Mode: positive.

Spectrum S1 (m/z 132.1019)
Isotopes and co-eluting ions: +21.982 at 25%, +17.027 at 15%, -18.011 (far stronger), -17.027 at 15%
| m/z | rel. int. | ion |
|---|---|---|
| 86.097 | 100 | C5H12N+ (loss of CH2O2) |
| 91.055 | 54 |  |
| 132.102 | 49 | precursor |
| 74.061 | 38 | C3H8NO+ (loss of C3H6O) |
| 114.092 | 28 | C6H12NO+ (loss of H2O) |
| 87.045 | 26 | C4H7O2+ (loss of C2H7N) |
| 107.919 | 17 |  |
| 69.079 | 16 |  |
Annotation: Composition C6H14NO2+; not identified further. Estimated probability 0.97. It comes off at 11.7 min. CE 35.

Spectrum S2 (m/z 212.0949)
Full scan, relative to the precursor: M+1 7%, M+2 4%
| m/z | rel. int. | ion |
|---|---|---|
| 212.095 | 100 | precursor |
| 90.092 | 8 | C4H12NO+ |
| 123.011 | 5 | C3H7O3S+ (loss of C4H11NO) |
| 168.069 | 3 | C5H14NO3S+ (loss of C2H4O) |
| 72.081 | 2 | C4H10N+ |
| 58.066 | 1 | C3H8N+ |
| 171.113 | 1 |  |
| 89.060 | 1 | C4H9O2+ |
Annotation: Composition C7H18NO4S+; not identified further. Likely class: Organic sulfonic acids and derivatives. Estimated probability 1.00. It comes off at 11.7 min. CE 35.
Structure candidates for C7H17NO4S [M+H]+, most likely first: C[N+](C)(CCO)CCCS(=O)(=O)[O-] 0.30; other 0.70

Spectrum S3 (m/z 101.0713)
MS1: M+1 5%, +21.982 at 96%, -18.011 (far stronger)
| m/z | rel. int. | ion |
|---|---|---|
| 60.045 | 100 | C2H6NO+ (loss of C2H3N) |
| 59.061 | 62 | C2H7N2+ (loss of C2H2O) |
| 101.071 | 21 | precursor |
| 58.066 | 5 | C3H8N+ (loss of HNCO) |
Annotation: Composition C4H9N2O+; not identified further. Estimated probability 1.00. It comes off at 11.7 min. CE 35.

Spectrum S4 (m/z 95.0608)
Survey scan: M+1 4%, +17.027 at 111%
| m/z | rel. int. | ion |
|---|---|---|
| 95.061 | 100 | precursor |
| 68.050 | 8 | C4H6N+ (loss of HCN) |
| 53.998 | 5 |  |
| 54.035 | 3 | C3H4N+ (loss of C2H3N) |
| 67.055 | 1 |  |
Annotation: Composition C5H7N2+; not identified further. Estimated probability 1.00. It comes off at 11.8 min. CE 35.

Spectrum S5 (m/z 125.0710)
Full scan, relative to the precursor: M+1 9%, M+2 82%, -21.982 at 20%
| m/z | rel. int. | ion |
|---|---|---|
| 125.071 | 100 | precursor |
| 107.061 | 16 | C6H7N2+ (loss of H2O) |
| 84.045 | 9 | C4H6NO+ (loss of C2H3N) |
| 84.081 | 7 |  |
| 97.077 | 3 | C5H9N2+ (loss of CO) |
| 55.915 | 2 |  |
Annotation: Composition C6H9N2O+; not identified further. Estimated probability 1.00. It comes off at 11.8 min. CE 35.

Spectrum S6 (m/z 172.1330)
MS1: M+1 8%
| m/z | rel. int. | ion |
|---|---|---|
| 109.102 | 100 | C8H13+ (loss of CH5NO2) |
| 67.055 | 37 | C5H7+ |
| 155.107 | 11 | C9H15O2+ (loss of NH3) |
| 119.086 | 7 | C9H11+ (loss of 2 H2O + NH3) |
| 83.086 | 6 | C6H11+ (loss of C3H7NO2) |
| 95.086 | 6 | C7H11+ (loss of C2H7NO2) |
| 137.096 | 5 | C9H13O+ (loss of H2O + NH3) |
Annotation: Composition C9H18NO2+; not identified further. Estimated probability 1.00. It comes off at 11.9 min. CE 35.

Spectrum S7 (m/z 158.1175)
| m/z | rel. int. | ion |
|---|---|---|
| 95.086 | 100 | C7H11+ (loss of CH5NO2) |
| 141.092 | 12 | C8H13O2+ (loss of NH3) |
| 117.103 | 10 |  |
| 158.118 | 8 | precursor |
| 97.065 | 6 | C6H9O+ (loss of C2H7NO) |
| 123.044 | 5 |  |
| 113.097 | 5 | C7H13O+ (loss of CH3NO) |
| 58.066 | 5 |  |
| 99.081 | 5 | C6H11O+ (loss of C2H5NO) |
| 102.092 | 5 |  |
| 87.056 | 4 |  |
Annotation: Composition C8H16NO2+; not identified further. Estimated probability 1.00. It comes off at 11.9 min. CE 35.
Structure candidates for C8H15NO2 [M+H]+, most likely first: tranexamic acid, NCC1CCC(C(=O)O)CC1 0.25; other 0.75

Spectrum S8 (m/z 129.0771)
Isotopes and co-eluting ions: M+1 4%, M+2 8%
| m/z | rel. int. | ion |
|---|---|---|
| 88.076 | 100 |  |
| 88.051 | 55 |  |
| 129.077 | 51 | precursor |
| 85.040 | 31 | C3H5N2O+ (loss of CH4N2) |
| 111.056 | 20 |  |
| 112.051 | 18 | C4H6N3O+ (loss of NH3) |
| 101.083 | 6 |  |
Annotation: Composition C4H9N4O+; not identified further. Likely class: Carboxylic acids and derivatives. Estimated probability 0.96. It comes off at 12.0 min. CE 35.

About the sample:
Run details: blank injection
